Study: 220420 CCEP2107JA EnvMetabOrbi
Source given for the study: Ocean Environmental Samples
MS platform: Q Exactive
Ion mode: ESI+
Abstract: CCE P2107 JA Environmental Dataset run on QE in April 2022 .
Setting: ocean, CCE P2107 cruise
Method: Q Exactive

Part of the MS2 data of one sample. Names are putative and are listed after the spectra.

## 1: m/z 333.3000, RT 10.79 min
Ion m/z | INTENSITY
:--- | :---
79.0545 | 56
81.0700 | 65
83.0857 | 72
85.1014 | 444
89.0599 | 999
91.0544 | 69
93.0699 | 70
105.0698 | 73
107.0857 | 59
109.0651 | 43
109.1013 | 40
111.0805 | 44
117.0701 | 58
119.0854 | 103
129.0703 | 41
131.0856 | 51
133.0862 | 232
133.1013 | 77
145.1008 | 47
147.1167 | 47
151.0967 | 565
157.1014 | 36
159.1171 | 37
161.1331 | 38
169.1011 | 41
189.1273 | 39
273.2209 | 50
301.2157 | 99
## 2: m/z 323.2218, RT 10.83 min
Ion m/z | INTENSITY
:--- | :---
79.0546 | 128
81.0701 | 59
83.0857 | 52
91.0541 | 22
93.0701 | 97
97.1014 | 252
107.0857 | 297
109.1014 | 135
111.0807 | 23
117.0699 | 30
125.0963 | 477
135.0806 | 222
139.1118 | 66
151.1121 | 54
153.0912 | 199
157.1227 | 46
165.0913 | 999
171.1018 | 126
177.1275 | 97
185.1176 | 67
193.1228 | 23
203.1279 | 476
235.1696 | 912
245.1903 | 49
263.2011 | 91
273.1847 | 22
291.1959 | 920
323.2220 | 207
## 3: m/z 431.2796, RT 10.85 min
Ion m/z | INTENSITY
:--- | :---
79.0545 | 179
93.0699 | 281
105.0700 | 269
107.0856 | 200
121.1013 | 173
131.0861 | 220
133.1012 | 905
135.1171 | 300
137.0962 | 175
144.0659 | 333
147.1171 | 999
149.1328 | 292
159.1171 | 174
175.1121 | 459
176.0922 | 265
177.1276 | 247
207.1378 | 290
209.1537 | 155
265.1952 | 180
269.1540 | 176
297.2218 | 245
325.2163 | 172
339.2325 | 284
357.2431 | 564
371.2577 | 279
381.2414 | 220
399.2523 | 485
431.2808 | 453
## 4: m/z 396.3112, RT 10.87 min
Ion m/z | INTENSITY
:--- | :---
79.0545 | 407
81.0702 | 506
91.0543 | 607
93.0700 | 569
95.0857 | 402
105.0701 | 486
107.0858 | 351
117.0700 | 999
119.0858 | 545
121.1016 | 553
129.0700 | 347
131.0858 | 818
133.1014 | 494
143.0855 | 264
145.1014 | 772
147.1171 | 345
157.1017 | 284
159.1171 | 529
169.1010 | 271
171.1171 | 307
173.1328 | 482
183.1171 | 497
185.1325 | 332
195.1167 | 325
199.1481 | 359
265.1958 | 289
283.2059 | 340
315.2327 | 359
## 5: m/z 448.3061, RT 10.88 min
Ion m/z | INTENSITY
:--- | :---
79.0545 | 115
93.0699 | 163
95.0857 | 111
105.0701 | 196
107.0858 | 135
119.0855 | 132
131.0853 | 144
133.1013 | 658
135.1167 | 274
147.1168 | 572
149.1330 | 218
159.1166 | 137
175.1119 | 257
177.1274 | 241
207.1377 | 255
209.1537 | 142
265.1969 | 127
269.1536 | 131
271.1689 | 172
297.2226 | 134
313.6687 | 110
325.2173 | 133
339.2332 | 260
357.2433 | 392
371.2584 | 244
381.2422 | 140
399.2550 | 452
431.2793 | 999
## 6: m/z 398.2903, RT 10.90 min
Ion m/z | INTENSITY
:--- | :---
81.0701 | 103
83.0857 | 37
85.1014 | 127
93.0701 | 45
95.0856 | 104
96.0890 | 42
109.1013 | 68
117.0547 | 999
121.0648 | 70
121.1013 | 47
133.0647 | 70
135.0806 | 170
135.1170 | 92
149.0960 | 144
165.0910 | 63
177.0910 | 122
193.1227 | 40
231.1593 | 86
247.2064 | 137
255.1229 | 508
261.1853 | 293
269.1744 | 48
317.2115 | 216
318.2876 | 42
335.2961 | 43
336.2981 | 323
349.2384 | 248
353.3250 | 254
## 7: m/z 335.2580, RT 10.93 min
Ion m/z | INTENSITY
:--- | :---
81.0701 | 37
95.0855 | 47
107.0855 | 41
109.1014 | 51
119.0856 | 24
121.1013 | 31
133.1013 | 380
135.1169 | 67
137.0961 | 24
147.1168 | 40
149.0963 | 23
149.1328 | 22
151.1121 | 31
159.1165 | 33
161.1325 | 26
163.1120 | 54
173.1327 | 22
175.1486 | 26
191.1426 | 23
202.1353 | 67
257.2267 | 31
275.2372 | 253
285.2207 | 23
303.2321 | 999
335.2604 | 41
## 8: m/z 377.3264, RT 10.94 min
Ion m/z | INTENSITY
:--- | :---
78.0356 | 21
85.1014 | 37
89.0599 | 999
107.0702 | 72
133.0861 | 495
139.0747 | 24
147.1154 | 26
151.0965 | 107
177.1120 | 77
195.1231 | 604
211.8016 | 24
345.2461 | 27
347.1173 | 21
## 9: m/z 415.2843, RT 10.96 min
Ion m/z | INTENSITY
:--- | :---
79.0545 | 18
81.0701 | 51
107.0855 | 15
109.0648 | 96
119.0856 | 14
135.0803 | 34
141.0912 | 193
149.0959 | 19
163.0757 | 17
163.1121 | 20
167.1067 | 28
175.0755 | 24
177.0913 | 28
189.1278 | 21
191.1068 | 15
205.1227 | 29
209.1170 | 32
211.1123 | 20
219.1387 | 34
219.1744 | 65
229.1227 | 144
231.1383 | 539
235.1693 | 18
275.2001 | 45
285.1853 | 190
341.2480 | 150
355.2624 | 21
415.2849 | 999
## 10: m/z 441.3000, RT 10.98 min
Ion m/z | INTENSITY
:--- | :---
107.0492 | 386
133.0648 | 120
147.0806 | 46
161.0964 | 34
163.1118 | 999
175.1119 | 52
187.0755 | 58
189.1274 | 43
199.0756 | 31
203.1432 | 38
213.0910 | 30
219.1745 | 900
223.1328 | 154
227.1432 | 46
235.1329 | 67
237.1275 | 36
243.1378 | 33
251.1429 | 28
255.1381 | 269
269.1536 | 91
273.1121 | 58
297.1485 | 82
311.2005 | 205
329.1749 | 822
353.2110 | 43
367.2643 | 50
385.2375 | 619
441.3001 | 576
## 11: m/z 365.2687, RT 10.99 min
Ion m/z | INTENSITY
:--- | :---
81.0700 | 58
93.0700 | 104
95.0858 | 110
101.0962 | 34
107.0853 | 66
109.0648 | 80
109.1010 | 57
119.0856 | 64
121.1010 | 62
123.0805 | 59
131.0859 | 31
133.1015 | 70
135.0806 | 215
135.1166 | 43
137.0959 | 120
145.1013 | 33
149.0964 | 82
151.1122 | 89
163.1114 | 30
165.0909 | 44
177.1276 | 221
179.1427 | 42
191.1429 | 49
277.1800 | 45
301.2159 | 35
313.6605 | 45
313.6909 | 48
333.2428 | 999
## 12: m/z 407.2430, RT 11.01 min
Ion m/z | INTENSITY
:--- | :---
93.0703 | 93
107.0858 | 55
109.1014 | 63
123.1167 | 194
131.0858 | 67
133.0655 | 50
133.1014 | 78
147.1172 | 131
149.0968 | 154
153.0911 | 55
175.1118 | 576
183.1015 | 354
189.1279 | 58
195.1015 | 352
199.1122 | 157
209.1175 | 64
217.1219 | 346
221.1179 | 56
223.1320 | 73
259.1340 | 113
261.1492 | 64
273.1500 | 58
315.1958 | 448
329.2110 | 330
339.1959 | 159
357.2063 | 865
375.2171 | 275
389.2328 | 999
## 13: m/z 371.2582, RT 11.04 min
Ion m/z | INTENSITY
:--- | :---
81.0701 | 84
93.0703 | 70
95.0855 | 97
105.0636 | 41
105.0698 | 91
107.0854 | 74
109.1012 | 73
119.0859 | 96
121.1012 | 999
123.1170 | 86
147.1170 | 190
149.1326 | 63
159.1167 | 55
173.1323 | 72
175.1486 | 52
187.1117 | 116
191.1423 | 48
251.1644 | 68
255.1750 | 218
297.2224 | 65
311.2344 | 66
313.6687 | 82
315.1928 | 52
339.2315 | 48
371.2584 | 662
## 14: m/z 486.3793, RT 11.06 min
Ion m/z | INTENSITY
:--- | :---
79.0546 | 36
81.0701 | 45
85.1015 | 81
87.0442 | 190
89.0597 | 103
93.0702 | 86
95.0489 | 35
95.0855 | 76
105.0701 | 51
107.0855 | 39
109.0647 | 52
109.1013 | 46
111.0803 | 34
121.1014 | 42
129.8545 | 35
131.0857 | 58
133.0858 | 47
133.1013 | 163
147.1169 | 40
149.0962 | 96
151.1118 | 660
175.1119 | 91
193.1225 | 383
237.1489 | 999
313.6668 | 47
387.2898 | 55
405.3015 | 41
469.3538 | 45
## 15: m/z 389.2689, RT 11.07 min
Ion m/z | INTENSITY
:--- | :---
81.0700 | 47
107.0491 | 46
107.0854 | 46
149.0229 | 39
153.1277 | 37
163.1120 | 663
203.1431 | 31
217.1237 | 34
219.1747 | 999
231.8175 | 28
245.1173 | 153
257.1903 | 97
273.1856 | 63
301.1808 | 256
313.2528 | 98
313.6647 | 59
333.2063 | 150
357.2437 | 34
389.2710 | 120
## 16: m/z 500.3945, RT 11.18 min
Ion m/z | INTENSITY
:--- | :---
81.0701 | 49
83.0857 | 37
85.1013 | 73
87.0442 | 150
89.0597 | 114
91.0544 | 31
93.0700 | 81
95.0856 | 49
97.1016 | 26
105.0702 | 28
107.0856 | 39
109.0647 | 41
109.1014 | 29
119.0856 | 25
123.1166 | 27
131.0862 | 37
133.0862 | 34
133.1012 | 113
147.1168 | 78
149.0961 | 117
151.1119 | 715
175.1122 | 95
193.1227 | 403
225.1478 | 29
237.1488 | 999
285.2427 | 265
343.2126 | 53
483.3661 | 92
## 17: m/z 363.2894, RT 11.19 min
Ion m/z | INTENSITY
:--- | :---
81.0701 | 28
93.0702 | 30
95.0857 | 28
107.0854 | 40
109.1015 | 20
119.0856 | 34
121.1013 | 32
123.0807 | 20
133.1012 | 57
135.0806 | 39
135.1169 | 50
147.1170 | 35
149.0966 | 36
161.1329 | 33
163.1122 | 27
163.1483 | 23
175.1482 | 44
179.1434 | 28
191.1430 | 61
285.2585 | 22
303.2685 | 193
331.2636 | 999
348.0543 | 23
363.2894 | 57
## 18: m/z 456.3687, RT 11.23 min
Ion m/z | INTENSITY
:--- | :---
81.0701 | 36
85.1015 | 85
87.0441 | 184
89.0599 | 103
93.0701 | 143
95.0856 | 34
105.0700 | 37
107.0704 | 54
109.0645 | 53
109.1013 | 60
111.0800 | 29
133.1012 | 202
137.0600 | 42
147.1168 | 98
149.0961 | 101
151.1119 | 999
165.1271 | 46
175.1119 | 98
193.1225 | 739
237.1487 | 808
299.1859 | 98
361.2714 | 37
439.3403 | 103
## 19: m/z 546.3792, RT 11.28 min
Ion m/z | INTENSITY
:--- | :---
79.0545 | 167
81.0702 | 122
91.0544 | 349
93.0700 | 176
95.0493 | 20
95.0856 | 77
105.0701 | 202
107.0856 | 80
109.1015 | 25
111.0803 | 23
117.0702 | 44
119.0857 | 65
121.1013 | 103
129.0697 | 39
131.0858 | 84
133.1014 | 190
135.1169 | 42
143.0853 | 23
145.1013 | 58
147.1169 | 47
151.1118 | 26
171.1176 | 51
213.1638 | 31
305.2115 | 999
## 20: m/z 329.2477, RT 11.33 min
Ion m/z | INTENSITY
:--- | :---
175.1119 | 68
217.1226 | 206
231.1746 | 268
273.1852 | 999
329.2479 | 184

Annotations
1 (333.3000): Ion C19H41O4+, likely [M+H]+ of C19H40O4; structure open. Class: Organooxygen compounds. Estimated probability 0.96.
Peak formulas, by exact mass: 79.0545 C6H7+ | 81.0700 C6H9+ | 83.0857 C6H11+ | 85.1014 C6H13+ | 91.0544 C7H7+ | 93.0699 C7H9+ | 105.0698 C8H9+ | 107.0857 C8H11+ | 109.0651 C7H9O+ | 111.0805 C7H11O+ | 119.0854 C9H11+ | 147.1167 C11H15+ | 151.0967 C6H15O4+
Structure candidates for C19H40O4 [M+H]+, most likely first: 2-[2-(2-tridecoxyethoxy)ethoxy]ethanol, CCCCCCCCCCCCCOCCOCCOCCO, p=51% | something else, p=49%
2 (323.2218): Ion C19H31O4+, likely [M+H]+ of C19H30O4; structure open. Estimated probability 0.88.
Peak formulas, by exact mass: 79.0546 C6H7+ | 81.0701 C6H9+ | 83.0857 C6H11+ | 93.0701 C7H9+ | 97.1014 C7H13+ | 107.0857 C8H11+ | 109.1014 C8H13+ | 125.0963 C8H13O+ | 135.0806 C9H11O+ | 139.1118 C9H15O+ | 151.1121 C10H15O+ | 153.0912 C9H13O2+ | 157.1227 C9H17O2+ | 165.0913 C10H13O2+ | 171.1018 C9H15O3+ | 177.1275 C12H17O+ | 185.1176 C10H17O3+ | 203.1279 C10H19O4+ | 235.1696 C15H23O2+ loss of C4H8O2 | 245.1903 C17H25O+ loss of C2H6O3 | 263.2011 C17H27O2+ loss of C2H4O2 | 291.1959 C18H27O3+ loss of CH4O | 323.2220 C19H31O4+ (precursor)
3 (431.2796): The ion is C26H39O5+.
Peak formulas, by exact mass: 79.0545 C6H7+ | 93.0699 C7H9+ | 105.0700 C8H9+ | 107.0856 C8H11+ | 121.1013 C9H13+ | 131.0861 C10H11+ | 135.1171 C10H15+ | 137.0962 C9H13O+ | 147.1171 C11H15+ | 149.1328 C11H17+ | 159.1171 C12H15+ | 175.1121 C12H15O+ | 177.1276 C12H17O+ | 207.1378 C13H19O2+ | 209.1537 C13H21O2+ | 265.1952 C20H25+ | 269.1540 C18H21O2+ | 297.2218 C21H29O+ | 325.2163 C22H29O2+ | 339.2325 C23H31O2+ loss of C3H8O3 | 357.2431 C23H33O3+ loss of C3H6O2 | 371.2577 C24H35O3+ loss of C2H4O2 | 399.2523 C25H35O4+ loss of CH4O | 431.2808 C26H39O5+ (precursor)
4 (396.3112): The ion is C23H42NO4+. Estimated probability 0.99.
Peak formulas, by exact mass: 79.0545 C6H7+ | 81.0702 C6H9+ | 91.0543 C7H7+ | 93.0700 C7H9+ | 95.0857 C7H11+ | 105.0701 C8H9+ | 107.0858 C8H11+ | 117.0700 C9H9+ | 119.0858 C9H11+ | 121.1016 C9H13+ | 129.0700 C10H9+ | 131.0858 C10H11+ | 143.0855 C11H11+ | 145.1014 C11H13+ | 147.1171 C11H15+ | 157.1017 C12H13+ | 159.1171 C12H15+ | 169.1010 C13H13+ | 171.1171 C13H15+ | 173.1328 C13H17+ | 183.1171 C14H15+ | 185.1325 C14H17+ | 195.1167 C15H15+ | 199.1481 C15H19+ | 265.1958 C20H25+ | 283.2059 C20H27O+ | 315.2327 C21H31O2+ loss of C2H11NO2
5 (448.3061): The ion is C26H42NO5+.
Peak formulas, by exact mass: 79.0545 C6H7+ | 93.0699 C7H9+ | 95.0857 C7H11+ | 105.0701 C8H9+ | 107.0858 C8H11+ | 119.0855 C9H11+ | 131.0853 C10H11+ | 135.1167 C10H15+ | 147.1168 C11H15+ | 149.1330 C11H17+ | 159.1166 C12H15+ | 175.1119 C12H15O+ | 177.1274 C12H17O+ | 207.1377 C13H19O2+ | 209.1537 C13H21O2+ | 271.1689 C18H23O2+ | 357.2433 C23H33O3+ loss of C3H9NO2 | 371.2584 C24H35O3+ loss of C2H7NO2 | 381.2422 C25H33O3+ loss of CH9NO2 | 431.2793 C26H39O5+ loss of NH3
6 (398.2903): Ion C22H40NO5+, likely [M+NH4]+ of C22H36O5; structure open. Estimated probability 0.92.
Peak formulas, by exact mass: 81.0701 C6H9+ | 85.1014 C6H13+ | 93.0701 C7H9+ | 95.0856 C7H11+ | 109.1013 C8H13+ | 117.0547 C5H9O3+ | 121.0648 C8H9O+ | 121.1013 C9H13+ | 133.0647 C9H9O+ | 135.0806 C9H11O+ | 135.1170 C10H15+ | 149.0960 C10H13O+ | 165.0910 C10H13O2+ | 177.0910 C11H13O2+ | 193.1227 C12H17O2+ | 231.1593 C12H23O4+ | 247.2064 C17H27O+ | 255.1229 C13H19O5+ | 269.1744 C15H25O4+ | 317.2115 C20H29O3+ loss of C2H11NO2 | 349.2384 C21H33O4+ loss of CH7NO
7 (335.2580): Ion C21H35O3+, likely [M+H]+ of C21H34O3; structure open.
Peak formulas, by exact mass: 95.0855 C7H11+ | 107.0855 C8H11+ | 109.1014 C8H13+ | 135.1169 C10H15+ | 147.1168 C11H15+ | 163.1120 C11H15O+ | 275.2372 C19H31O+ loss of C2H4O2 | 303.2321 C20H31O2+ loss of CH4O | 335.2604 C21H35O3+ (precursor)
8 (377.3264): Ion C21H45O5+, likely [M+H]+ of C21H44O5; structure open. Class: Organooxygen compounds. Estimated probability 0.97.
Peak formulas, by exact mass: 107.0702 C4H11O3+ | 151.0965 C6H15O4+ | 195.1231 C8H19O5+
Structure candidates for C21H44O5 [M+H]+, most likely first: 2-[2-[2-(2-tridecoxyethoxy)ethoxy]ethoxy]ethanol, CCCCCCCCCCCCCOCCOCCOCCOCCO, p=46% | 2-[2-[2-[2-(11-methyldodecoxy)ethoxy]ethoxy]ethoxy]ethanol, CC(C)CCCCCCCCCCOCCOCCOCCOCCO, p=3% | something else, p=51%
9 (415.2843): The ion is C26H39O4+.
Peak formulas, by exact mass: 81.0701 C6H9+ | 109.0648 C7H9O+ | 135.0803 C9H11O+ | 141.0912 C8H13O2+ | 167.1067 C10H15O2+ | 175.0755 C11H11O2+ | 177.0913 C11H13O2+ | 205.1227 C13H17O2+ | 209.1170 C12H17O3+ | 219.1387 C14H19O2+ | 219.1744 C15H23O+ | 229.1227 C15H17O2+ | 231.1383 C15H19O2+ | 275.2001 C18H27O2+ | 285.1853 C19H25O2+ | 341.2480 C23H33O2+ loss of C3H6O2 | 415.2849 C26H39O4+ (precursor)
10 (441.3000): The ion is C28H41O4+.
Peak formulas, by exact mass: 107.0492 C7H7O+ | 133.0648 C9H9O+ | 147.0806 C10H11O+ | 163.1118 C11H15O+ | 175.1119 C12H15O+ | 187.0755 C12H11O2+ | 189.1274 C13H17O+ | 219.1745 C15H23O+ | 223.1328 C13H19O3+ | 227.1432 C16H19O+ | 235.1329 C14H19O3+ | 255.1381 C17H19O2+ | 269.1536 C18H21O2+ | 273.1121 C16H17O4+ | 297.1485 C19H21O3+ | 311.2005 C21H27O2+ | 329.1749 C20H25O4+ | 353.2110 C23H29O3+ loss of C5H12O | 367.2643 C25H35O2+ loss of C3H6O2 | 385.2375 C24H33O4+ loss of C4H8 | 441.3001 C28H41O4+ (precursor)
11 (365.2687): The ion is C22H37O4+. Estimated probability 1.00.
Peak formulas, by exact mass: 81.0700 C6H9+ | 93.0700 C7H9+ | 95.0858 C7H11+ | 107.0853 C8H11+ | 109.0648 C7H9O+ | 109.1010 C8H13+ | 119.0856 C9H11+ | 121.1010 C9H13+ | 123.0805 C8H11O+ | 135.0806 C9H11O+ | 135.1166 C10H15+ | 137.0959 C9H13O+ | 149.0964 C10H13O+ | 151.1122 C10H15O+ | 165.0909 C10H13O2+ | 177.1276 C12H17O+ | 179.1427 C12H19O+ | 191.1429 C13H19O+ | 277.1800 C17H25O3+ loss of C5H12O | 333.2428 C21H33O3+ loss of CH4O
12 (407.2430): The ion is C23H35O6+. Estimated probability 1.00.
Peak formulas, by exact mass: 93.0703 C7H9+ | 107.0858 C8H11+ | 109.1014 C8H13+ | 123.1167 C9H15+ | 131.0858 C10H11+ | 133.0655 C9H9O+ | 147.1172 C11H15+ | 149.0968 C10H13O+ | 153.0911 C9H13O2+ | 175.1118 C12H15O+ | 183.1015 C10H15O3+ | 189.1279 C13H17O+ | 195.1015 C11H15O3+ | 199.1122 C14H15O+ | 209.1175 C12H17O3+ | 217.1219 C14H17O2+ | 221.1179 C13H17O3+ | 259.1340 C16H19O3+ | 261.1492 C16H21O3+ | 315.1958 C20H27O3+ loss of C3H8O3 | 329.2110 C21H29O3+ loss of C2H6O3 | 339.1959 C22H27O3+ loss of CH8O3 | 357.2063 C22H29O4+ loss of CH6O2 | 375.2171 C22H31O5+ loss of CH4O | 389.2328 C23H33O5+ loss of H2O
13 (371.2582): The ion is C24H35O3+. Estimated probability 0.99.
Peak formulas, by exact mass: 81.0701 C6H9+ | 93.0703 C7H9+ | 95.0855 C7H11+ | 105.0698 C8H9+ | 107.0854 C8H11+ | 109.1012 C8H13+ | 119.0859 C9H11+ | 121.1012 C9H13+ | 123.1170 C9H15+ | 147.1170 C11H15+ | 149.1326 C11H17+ | 159.1167 C12H15+ | 173.1323 C13H17+ | 175.1486 C13H19+ | 187.1117 C13H15O+ | 191.1423 C13H19O+ | 251.1644 C15H23O3+ | 255.1750 C18H23O+ | 297.2224 C21H29O+ loss of C3H6O2 | 339.2315 C23H31O2+ loss of CH4O | 371.2584 C24H35O3+ (precursor)
14 (486.3793): The ion is C27H52NO6+. Estimated probability 0.99.
Peak formulas, by exact mass: 81.0701 C6H9+ | 85.1015 C6H13+ | 87.0442 C4H7O2+ | 93.0702 C7H9+ | 95.0855 C7H11+ | 105.0701 C8H9+ | 109.0647 C7H9O+ | 109.1013 C8H13+ | 121.1014 C9H13+ | 131.0857 C10H11+ | 147.1169 C11H15+ | 149.0962 C10H13O+ | 151.1118 C10H15O+ | 175.1119 C12H15O+ | 193.1225 C12H17O2+ | 237.1489 C14H21O3+ | 387.2898 C25H39O3+ loss of C2H13NO3 | 405.3015 C25H41O4+ loss of C2H11NO2 | 469.3538 C27H49O6+ loss of NH3
15 (389.2689): Best ion formula, uncertain: C24H37O4+. Estimated probability 0.70.
Peak formulas, by exact mass: 81.0700 C6H9+ | 107.0491 C7H7O+ | 107.0854 C8H11+ | 163.1120 C11H15O+ | 219.1747 C15H23O+ | 245.1173 C15H17O3+ | 257.1903 C18H25O+ | 273.1856 C18H25O2+ | 301.1808 C19H25O3+ loss of C5H12O | 313.2528 C22H33O+ loss of C2H4O3 | 333.2063 C20H29O4+ loss of C4H8 | 389.2710 C24H37O4+ (precursor)
16 (500.3945): Ion C28H54NO6+, likely [M+NH4]+ of C28H50O6; structure open. Class: Fatty Acyls. Estimated probability 1.00.
Peak formulas, by exact mass: 81.0701 C6H9+ | 85.1013 C6H13+ | 87.0442 C4H7O2+ | 93.0700 C7H9+ | 95.0856 C7H11+ | 109.0647 C7H9O+ | 147.1168 C11H15+ | 149.0961 C10H13O+ | 151.1119 C10H15O+ | 175.1122 C12H15O+ | 193.1227 C12H17O2+ | 237.1488 C14H21O3+ | 285.2427 C17H33O3+ | 343.2126 C18H31O6+
17 (363.2894): The ion is C23H39O3+.
Peak formulas, by exact mass: 107.0854 C8H11+ | 135.1169 C10H15+ | 175.1482 C13H19+ | 191.1430 C13H19O+ | 303.2685 C21H35O+ loss of C2H4O2 | 331.2636 C22H35O2+ loss of CH4O | 363.2894 C23H39O3+ (precursor)
18 (456.3687): The ion is C26H50NO5+.
Peak formulas, by exact mass: 85.1015 C6H13+ | 87.0441 C4H7O2+ | 93.0701 C7H9+ | 107.0704 C4H11O3+ | 109.0645 C7H9O+ | 109.1013 C8H13+ | 137.0600 C8H9O2+ | 147.1168 C11H15+ | 149.0961 C10H13O+ | 151.1119 C10H15O+ | 165.1271 C11H17O+ | 175.1119 C12H15O+ | 193.1225 C12H17O2+ | 237.1487 C14H21O3+ | 299.1859 C16H27O5+
19 (546.3792): The ion is C32H52NO6+. Estimated probability 0.97.
Peak formulas, by exact mass: 79.0545 C6H7+ | 81.0702 C6H9+ | 91.0544 C7H7+ | 93.0700 C7H9+ | 95.0856 C7H11+ | 105.0701 C8H9+ | 107.0856 C8H11+ | 117.0702 C9H9+ | 119.0857 C9H11+ | 121.1013 C9H13+ | 131.0858 C10H11+ | 135.1169 C10H15+ | 145.1013 C11H13+ | 147.1169 C11H15+ | 171.1176 C13H15+ | 305.2115 C19H29O3+
20 (329.2477): The ion is C22H33O2+.
Peak formulas, by exact mass: 175.1119 C12H15O+ | 217.1226 C14H17O2+ | 231.1746 C16H23O+ loss of C6H10O | 273.1852 C18H25O2+ loss of C4H8 | 329.2479 C22H33O2+ (precursor)
